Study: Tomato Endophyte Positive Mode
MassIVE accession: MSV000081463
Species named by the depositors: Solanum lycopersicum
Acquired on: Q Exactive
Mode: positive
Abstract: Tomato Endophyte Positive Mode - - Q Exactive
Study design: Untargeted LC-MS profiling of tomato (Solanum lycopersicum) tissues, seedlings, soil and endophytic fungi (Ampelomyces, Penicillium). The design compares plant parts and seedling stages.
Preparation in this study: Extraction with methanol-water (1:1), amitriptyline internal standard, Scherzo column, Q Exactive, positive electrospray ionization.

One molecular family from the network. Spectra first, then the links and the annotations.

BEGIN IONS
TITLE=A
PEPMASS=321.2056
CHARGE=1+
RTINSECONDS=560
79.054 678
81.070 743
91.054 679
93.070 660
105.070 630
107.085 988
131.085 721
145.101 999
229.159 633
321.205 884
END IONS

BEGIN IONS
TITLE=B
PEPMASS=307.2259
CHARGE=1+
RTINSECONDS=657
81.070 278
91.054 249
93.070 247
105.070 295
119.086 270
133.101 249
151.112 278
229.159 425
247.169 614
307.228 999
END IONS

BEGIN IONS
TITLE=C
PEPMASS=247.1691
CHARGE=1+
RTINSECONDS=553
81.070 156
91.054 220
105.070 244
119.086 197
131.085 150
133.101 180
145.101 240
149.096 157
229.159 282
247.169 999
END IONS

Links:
C to A: +74.036, +C3H6O2
B to A: +13.980, +O -H2

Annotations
A: Formula C19H28O4, ion [M+H]+. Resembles 3-HYDROXY-4-(SUCCIN-2-YL)-CARYOLANE delta-LACTONE (CC12CCC3C(CC3(C)C)C3(C1)OC(=O)CC(C(=O)O)C3CC2) but not peak for peak; possibly an isomer. Class: Lactones.
C: The ion is C16H23O2+.
B: Tentative composition C19H31O3+.
